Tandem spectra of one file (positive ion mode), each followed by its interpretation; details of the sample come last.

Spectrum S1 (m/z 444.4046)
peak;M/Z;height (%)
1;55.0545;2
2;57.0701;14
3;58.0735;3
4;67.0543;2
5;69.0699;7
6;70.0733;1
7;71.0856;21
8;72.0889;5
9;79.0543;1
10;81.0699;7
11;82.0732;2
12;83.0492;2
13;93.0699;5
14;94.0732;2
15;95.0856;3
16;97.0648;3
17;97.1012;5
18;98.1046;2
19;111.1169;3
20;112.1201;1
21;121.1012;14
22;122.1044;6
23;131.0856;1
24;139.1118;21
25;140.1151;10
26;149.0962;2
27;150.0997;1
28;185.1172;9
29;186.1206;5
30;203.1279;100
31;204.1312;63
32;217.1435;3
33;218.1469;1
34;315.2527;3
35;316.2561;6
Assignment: Likely formula C26H50O4 ([M+NH4]+, ion C26H54NO4+). Likely class: Fatty Acyls. Retention time: 478 s.
Annotated peaks: 57.0701 C4H9+; 69.0699 C5H9+; 71.0856 C5H11+; 81.0699 C6H9+; 93.0699 C7H9+; 97.1012 C7H13+; 121.1012 C9H13+; 139.1118 C9H15O+; 185.1172 C10H17O3+; 203.1279 C10H19O4+
Ranked candidates for C26H50O4 [M+NH4]+: bis (2ethylhexyl) sebacate, CCCCC(CC)COC(=O)CCCCCCCCC(=O)OCC(CC)CCCC: 7%; Dioctyl sebacate, CCCCCCCCOC(=O)CCCCCCCCC(=O)OCCCCCCCC: 7%; bis(6-methylheptyl) decanedioate, CC(C)CCCCCOC(=O)CCCCCCCCC(=O)OCCCCCC(C)C: 4%; 10-O-(2-ethylhexyl) 1-O-octyl decanedioate, CCCCCCCCOC(=O)CCCCCCCCC(=O)OCC(CC)CCCC: 4%; something else: 78%

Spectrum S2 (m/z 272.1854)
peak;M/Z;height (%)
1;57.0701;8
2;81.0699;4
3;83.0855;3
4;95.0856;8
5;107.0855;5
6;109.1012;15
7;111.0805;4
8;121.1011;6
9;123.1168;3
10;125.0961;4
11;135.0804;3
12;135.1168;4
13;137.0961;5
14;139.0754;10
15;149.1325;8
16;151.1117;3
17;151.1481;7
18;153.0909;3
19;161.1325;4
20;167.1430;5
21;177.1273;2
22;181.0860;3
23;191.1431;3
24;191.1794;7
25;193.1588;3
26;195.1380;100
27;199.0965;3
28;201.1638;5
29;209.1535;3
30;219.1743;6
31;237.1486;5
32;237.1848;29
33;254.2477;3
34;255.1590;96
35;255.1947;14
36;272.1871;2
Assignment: Ion formula C14H26NO4+; adduct and structure open. Retention time: 468 s.
Annotated peaks: 57.0701 C4H9+; 81.0699 C6H9+; 95.0856 C7H11+; 107.0855 C8H11+; 109.1012 C8H13+; 121.1011 C9H13+; 125.0961 C8H13O+; 137.0961 C9H13O+; 139.0754 C8H11O2+; 149.1325 C11H17+; 151.1481 C11H19+; 167.1430 C11H19O+; 195.1380 C12H19O2+; 237.1486 C14H21O3+; 255.1590 C14H23O4+; 272.1871 C14H26NO4+ precursor

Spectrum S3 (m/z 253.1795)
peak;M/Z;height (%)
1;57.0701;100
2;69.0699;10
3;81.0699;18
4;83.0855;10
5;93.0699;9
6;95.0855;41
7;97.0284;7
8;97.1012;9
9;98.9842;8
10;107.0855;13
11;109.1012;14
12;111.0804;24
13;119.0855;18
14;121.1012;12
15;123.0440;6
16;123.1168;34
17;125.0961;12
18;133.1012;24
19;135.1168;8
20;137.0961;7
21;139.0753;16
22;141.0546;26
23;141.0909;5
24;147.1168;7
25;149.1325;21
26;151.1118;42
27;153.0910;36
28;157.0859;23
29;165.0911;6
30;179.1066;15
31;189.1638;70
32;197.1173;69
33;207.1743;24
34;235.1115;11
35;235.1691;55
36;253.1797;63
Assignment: Ion formula C15H25O3+; adduct and structure open. Retention time: 476 s.
Annotated peaks: 57.0701 C4H9+; 69.0699 C5H9+; 81.0699 C6H9+; 83.0855 C6H11+; 93.0699 C7H9+; 95.0855 C7H11+; 97.0284 C5H5O2+; 97.1012 C7H13+; 107.0855 C8H11+; 109.1012 C8H13+; 111.0804 C7H11O+; 119.0855 C9H11+; 121.1012 C9H13+; 123.0440 C7H7O2+; 123.1168 C9H15+; 125.0961 C8H13O+; 133.1012 C10H13+; 135.1168 C10H15+; 137.0961 C9H13O+; 139.0753 C8H11O2+; 141.0546 C7H9O3+; 141.0909 C8H13O2+; 147.1168 C11H15+; 149.1325 C11H17+; 151.1118 C10H15O+; 153.0910 C9H13O2+; 157.0859 C8H13O3+; 165.0911 C10H13O2+; 179.1066 C11H15O2+; 189.1638 C14H21+; 197.1173 C11H17O3+; 207.1743 C14H23O+; 235.1691 C15H23O2+; 253.1797 C15H25O3+ precursor

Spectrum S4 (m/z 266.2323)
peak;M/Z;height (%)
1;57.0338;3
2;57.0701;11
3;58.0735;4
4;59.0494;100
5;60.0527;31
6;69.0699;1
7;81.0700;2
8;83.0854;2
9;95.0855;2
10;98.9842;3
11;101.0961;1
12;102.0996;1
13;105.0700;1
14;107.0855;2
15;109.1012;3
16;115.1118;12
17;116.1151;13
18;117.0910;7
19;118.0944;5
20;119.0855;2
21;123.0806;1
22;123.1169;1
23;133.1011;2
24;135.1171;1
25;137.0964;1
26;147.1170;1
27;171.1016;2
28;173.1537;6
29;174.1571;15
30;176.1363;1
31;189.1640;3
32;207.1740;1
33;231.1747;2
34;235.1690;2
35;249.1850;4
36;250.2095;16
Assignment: Likely formula C13H28O4 ([M+NH4]+, ion C13H32NO4+). Retention time: 475 s.
Annotated peaks: 57.0701 C4H9+; 59.0494 C3H7O+; 115.1118 C7H15O+; 117.0910 C6H13O2+; 173.1537 C10H21O2+
Ranked candidates for C13H28O4 [M+NH4]+: 3-[3-(3-butoxypropoxy)propoxy]propan-1-ol, CCCCOCCCOCCCOCCCO: 7%; Tri(propylene glycol) butyl ether, CCCCOCC(C)OCC(C)OCC(C)O: 3%; something else: 90%

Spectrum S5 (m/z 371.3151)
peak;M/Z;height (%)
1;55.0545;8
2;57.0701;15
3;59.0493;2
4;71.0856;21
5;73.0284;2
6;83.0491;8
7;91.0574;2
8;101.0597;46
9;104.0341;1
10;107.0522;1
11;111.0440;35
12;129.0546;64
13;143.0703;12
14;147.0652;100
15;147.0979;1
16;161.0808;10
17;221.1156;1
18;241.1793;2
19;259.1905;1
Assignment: C22H42O4, seen as [M+H]+. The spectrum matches Di(2-ethylhexyl) adipate, C(C)C(CCCC)COC(=O)CCCCC(=O)OCC(CC)CCCC (MSI level 2). No standard was run, so an isomer is possible. Retention time: 468 s.
Annotated peaks: 55.0545 C4H7+; 57.0701 C4H9+ from *CCCC; 71.0856 C5H11+; 101.0597 C5H9O2+; 111.0440 C6H7O2+; 129.0546 C6H9O3+; 143.0703 C7H11O3+; 147.0652 C6H11O4+; 161.0808 C7H13O4+; 241.1793 C14H25O3+ from *C(=O)CCCCC(=O)OCC(CC)CCCC; 259.1905 C14H27O4+ from *OC(=O)CCCCC(=O)OCC(CC)CCCC

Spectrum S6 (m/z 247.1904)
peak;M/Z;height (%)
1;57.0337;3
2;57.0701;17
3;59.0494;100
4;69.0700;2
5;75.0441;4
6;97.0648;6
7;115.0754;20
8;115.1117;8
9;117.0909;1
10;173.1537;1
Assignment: Likely formula C13H26O4 ([M+H]+, ion C13H27O4+). Retention time: 475 s.
Annotated peaks: 57.0701 C4H9+; 59.0494 C3H7O+; 97.0648 C6H9O+; 115.0754 C6H11O2+; 115.1117 C7H15O+

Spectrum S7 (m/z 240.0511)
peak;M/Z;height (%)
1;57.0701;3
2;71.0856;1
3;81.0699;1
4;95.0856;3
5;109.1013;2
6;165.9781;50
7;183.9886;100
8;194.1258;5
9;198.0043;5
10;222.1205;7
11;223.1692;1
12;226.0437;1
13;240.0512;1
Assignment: Likely formula C11H13NOS2 ([M+H]+, ion C11H14NOS2+). Likely class: Benzothiazoles. Retention time: 478 s.
Annotated peaks: 165.9781 C7H4NS2+; 183.9886 C7H6NOS2+; 198.0043 C8H8NOS2+; 240.0512 C11H14NOS2+ precursor

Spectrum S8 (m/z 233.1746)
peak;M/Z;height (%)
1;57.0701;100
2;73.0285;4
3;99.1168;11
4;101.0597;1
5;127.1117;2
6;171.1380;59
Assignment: Likely formula C12H24O4 ([M+H]+, ion C12H25O4+). Retention time: 472 s.
Annotated peaks: 57.0701 C4H9+; 99.1168 C7H15+; 171.1380 C10H19O2+

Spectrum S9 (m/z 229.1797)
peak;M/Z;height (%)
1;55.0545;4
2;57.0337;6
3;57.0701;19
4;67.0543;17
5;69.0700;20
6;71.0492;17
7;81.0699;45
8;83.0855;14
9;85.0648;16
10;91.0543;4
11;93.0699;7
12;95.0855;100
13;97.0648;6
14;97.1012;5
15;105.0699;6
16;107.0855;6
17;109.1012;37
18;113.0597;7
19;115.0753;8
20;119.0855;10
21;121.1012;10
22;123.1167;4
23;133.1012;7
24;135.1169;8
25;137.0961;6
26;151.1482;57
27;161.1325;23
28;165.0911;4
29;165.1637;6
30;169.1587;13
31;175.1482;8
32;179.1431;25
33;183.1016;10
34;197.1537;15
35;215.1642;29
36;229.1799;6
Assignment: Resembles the [M+H]+ spectrum of FA 12:1;O (m/z 215.1642); the precursor differs by +CH2. 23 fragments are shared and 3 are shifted. That gives C13H24O3 ([M+H]+). Treat the relationship as a lead only. Retention time: 470 s.
Annotated peaks: 55.0545 C4H7+; 57.0701 C4H9+; 67.0543 C5H7+; 69.0700 C5H9+; 71.0492 C4H7O+; 81.0699 C6H9+; 83.0855 C6H11+; 85.0648 C5H9O+; 91.0543 C7H7+; 93.0699 C7H9+; 95.0855 C7H11+; 97.0648 C6H9O+; 97.1012 C7H13+; 105.0699 C8H9+; 107.0855 C8H11+; 109.1012 C8H13+; 113.0597 C6H9O2+; 119.0855 C9H11+; 121.1012 C9H13+; 123.1167 C9H15+; 133.1012 C10H13+; 135.1169 C10H15+; 151.1482 C11H19+; 161.1325 C12H17+; 169.1587 C11H21O+; 175.1482 C13H19+; 179.1431 C12H19O+; 197.1537 C12H21O2+; 229.1799 C13H25O3+ precursor

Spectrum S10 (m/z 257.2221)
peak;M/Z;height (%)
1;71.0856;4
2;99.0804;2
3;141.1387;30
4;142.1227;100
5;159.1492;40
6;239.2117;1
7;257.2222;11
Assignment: Ion formula C14H29N2O2+; adduct and structure open. Likely class: Fatty Acyls. Retention time: 471 s.
Annotated peaks: 71.0856 C5H11+; 141.1387 C8H17N2+; 142.1227 C8H16NO+; 159.1492 C8H19N2O+; 257.2222 C14H29N2O2+ precursor

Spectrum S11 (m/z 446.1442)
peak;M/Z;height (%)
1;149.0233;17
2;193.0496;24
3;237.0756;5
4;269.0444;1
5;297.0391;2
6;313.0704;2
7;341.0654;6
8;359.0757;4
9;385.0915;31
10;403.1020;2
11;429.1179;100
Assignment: Likely formula C22H20O9 ([M+NH4]+, ion C22H24NO9+). Likely class: Carboxylic acids and derivatives. Retention time: 476 s.
Annotated peaks: 149.0233 C8H5O3+; 193.0496 C10H9O4+; 237.0756 C12H13O5+; 341.0654 C18H13O7+; 385.0915 C20H17O8+; 429.1179 C22H21O9+
Ranked candidates for C22H20O9 [M+NH4]+: O=C1OCCOCCOC(=O)c2ccc(cc2)C(=O)OCCOC(=O)c2ccc1cc2: 26%; O=C1OCCOCCOC(=O)c2cccc(c2)C(=O)OCCOC(=O)c2cccc1c2: 12%; O=C1OCCOCCOC(=O)c2ccccc2C(=O)OCCOC(=O)c2ccccc21: 9%; something else: 53%

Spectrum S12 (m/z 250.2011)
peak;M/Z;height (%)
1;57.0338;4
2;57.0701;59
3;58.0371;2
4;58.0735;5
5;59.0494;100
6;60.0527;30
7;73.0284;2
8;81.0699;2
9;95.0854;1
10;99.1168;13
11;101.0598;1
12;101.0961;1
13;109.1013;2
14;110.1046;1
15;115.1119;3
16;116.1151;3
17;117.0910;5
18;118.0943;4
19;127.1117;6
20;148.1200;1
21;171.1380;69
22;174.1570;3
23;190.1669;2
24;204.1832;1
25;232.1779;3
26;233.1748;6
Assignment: Likely formula C12H24O4 ([M+NH4]+, ion C12H28NO4+). Retention time: 473 s.
Annotated peaks: 57.0701 C4H9+; 59.0494 C3H7O+; 99.1168 C7H15+; 117.0910 C6H13O2+; 127.1117 C8H15O+; 171.1380 C10H19O2+; 233.1748 C12H25O4+

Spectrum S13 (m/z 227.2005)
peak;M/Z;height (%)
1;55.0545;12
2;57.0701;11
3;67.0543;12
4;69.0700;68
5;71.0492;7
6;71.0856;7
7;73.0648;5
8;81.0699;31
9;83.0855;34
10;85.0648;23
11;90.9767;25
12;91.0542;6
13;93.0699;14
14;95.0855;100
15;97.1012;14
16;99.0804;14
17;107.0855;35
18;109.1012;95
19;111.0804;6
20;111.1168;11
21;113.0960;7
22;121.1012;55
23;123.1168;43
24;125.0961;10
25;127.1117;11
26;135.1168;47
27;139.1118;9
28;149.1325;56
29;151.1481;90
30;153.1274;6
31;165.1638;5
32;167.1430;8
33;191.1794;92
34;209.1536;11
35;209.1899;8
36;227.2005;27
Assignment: Likely formula C14H26O2 ([M+H]+, ion C14H27O2+). Retention time: 474 s.
Annotated peaks: 55.0545 C4H7+; 57.0701 C4H9+; 67.0543 C5H7+; 69.0700 C5H9+; 71.0492 C4H7O+; 71.0856 C5H11+; 73.0648 C4H9O+; 81.0699 C6H9+; 83.0855 C6H11+; 85.0648 C5H9O+; 91.0542 C7H7+; 93.0699 C7H9+; 95.0855 C7H11+; 97.1012 C7H13+; 99.0804 C6H11O+; 107.0855 C8H11+; 109.1012 C8H13+; 111.0804 C7H11O+; 111.1168 C8H15+; 113.0960 C7H13O+; 121.1012 C9H13+; 123.1168 C9H15+; 125.0961 C8H13O+; 127.1117 C8H15O+; 139.1118 C9H15O+; 149.1325 C11H17+; 151.1481 C11H19+; 153.1274 C10H17O+; 165.1638 C12H21+; 167.1430 C11H19O+; 191.1794 C14H23+; 209.1899 C14H25O+; 227.2005 C14H27O2+ precursor

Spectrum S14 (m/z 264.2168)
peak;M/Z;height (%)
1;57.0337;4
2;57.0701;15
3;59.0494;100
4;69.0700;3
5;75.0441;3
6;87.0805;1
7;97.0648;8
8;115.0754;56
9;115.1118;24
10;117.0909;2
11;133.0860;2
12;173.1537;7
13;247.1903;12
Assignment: Likely formula C13H26O4 ([M+NH4]+, ion C13H30NO4+). Retention time: 474 s.
Annotated peaks: 57.0701 C4H9+; 59.0494 C3H7O+; 97.0648 C6H9O+; 115.0754 C6H11O2+; 115.1118 C7H15O+; 173.1537 C10H21O2+; 247.1903 C13H27O4+

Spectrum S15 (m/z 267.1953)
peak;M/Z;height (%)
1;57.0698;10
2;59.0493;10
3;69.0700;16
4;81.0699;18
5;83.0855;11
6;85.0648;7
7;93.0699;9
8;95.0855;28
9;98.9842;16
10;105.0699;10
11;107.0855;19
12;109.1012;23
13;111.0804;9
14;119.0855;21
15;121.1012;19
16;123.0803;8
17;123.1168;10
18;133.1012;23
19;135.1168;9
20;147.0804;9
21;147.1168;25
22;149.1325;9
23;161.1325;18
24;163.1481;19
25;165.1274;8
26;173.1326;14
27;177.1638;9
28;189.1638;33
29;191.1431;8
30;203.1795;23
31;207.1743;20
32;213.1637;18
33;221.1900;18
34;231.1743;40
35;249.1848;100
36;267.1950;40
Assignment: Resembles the [M+H-H2O]+ spectrum of 12,15-dihydroxy-7-methyl-8-oxabicyclo[11.3.0]hexadeca-2,10-dien-9-one (CC1CCCC=CC2CC(O)CC2C(O)C=CC(=O)O1, m/z 263.1642); the precursor differs by +H4. 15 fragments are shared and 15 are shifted. Ion formula C16H27O3+. The link is tentative. Retention time: 471 s.
Annotated peaks: 81.0699 C6H9+; 83.0855 C6H11+; 93.0699 C7H9+; 95.0855 C7H11+; 105.0699 C8H9+; 107.0855 C8H11+; 109.1012 C8H13+; 111.0804 C7H11O+; 119.0855 C9H11+; 121.1012 C9H13+; 123.1168 C9H15+; 133.1012 C10H13+; 135.1168 C10H15+; 147.1168 C11H15+; 149.1325 C11H17+; 161.1325 C12H17+; 163.1481 C12H19+; 173.1326 C13H17+; 177.1638 C13H21+; 189.1638 C14H21+; 203.1795 C15H23+; 207.1743 C14H23O+; 213.1637 C16H21+; 221.1900 C15H25O+; 231.1743 C16H23O+; 249.1848 C16H25O2+; 267.1950 C16H27O3+ precursor

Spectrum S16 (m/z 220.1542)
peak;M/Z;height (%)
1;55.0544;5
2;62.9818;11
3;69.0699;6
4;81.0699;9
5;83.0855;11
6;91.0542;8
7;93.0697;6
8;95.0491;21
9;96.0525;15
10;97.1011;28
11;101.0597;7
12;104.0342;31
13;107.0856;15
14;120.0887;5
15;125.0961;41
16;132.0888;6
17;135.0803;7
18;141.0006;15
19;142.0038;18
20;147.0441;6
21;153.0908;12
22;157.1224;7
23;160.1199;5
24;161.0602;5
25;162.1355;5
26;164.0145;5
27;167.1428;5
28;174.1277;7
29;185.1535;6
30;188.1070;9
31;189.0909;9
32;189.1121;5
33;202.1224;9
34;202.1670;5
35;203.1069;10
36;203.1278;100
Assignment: Ion formula C10H22NO4+; adduct and structure open. Retention time: 467 s.
Annotated peaks: 55.0544 C4H7+; 69.0699 C5H9+; 81.0699 C6H9+; 83.0855 C6H11+; 91.0542 C7H7+; 93.0697 C7H9+; 95.0491 C6H7O+; 97.1011 C7H13+; 101.0597 C5H9O2+; 104.0342 C3H6NO3+; 107.0856 C8H11+; 125.0961 C8H13O+; 135.0803 C9H11O+; 153.0908 C9H13O2+; 157.1224 C9H17O2+; 189.1121 C9H17O4+; 203.1278 C10H19O4+

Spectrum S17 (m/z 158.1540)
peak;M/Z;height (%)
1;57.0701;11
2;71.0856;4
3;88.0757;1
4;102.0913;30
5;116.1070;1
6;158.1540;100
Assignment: Likely formula C9H19NO ([M+H]+, ion C9H20NO+). Retention time: 472 s.
Annotated peaks: 57.0701 C4H9+; 71.0856 C5H11+; 102.0913 C5H12NO+; 158.1540 C9H20NO+ precursor

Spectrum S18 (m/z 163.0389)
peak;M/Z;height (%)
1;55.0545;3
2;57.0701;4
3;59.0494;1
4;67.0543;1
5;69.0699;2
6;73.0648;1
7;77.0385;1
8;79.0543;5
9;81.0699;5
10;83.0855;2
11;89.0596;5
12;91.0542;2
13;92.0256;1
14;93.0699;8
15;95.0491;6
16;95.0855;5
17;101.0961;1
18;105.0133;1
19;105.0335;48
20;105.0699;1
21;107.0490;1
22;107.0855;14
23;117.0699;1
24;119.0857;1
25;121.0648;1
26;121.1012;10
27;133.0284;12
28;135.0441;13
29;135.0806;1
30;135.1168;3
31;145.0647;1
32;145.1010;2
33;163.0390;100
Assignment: Ion formula C9H7O3+; adduct and structure open. Retention time: 471 s.
Annotated peaks: 79.0543 C6H7+; 105.0335 C7H5O+; 133.0284 C8H5O2+; 135.0441 C8H7O2+; 163.0390 C9H7O3+ precursor

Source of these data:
Mass spectrometer: Q Exactive HF
Run type: pooled QC
Method: reverse phase, positive mode, data dependent acquisition, Q Exactive HF
Dataset: Komagataella phaffii metabolites RP MeOH
Tags: yeast, RP, metabolites
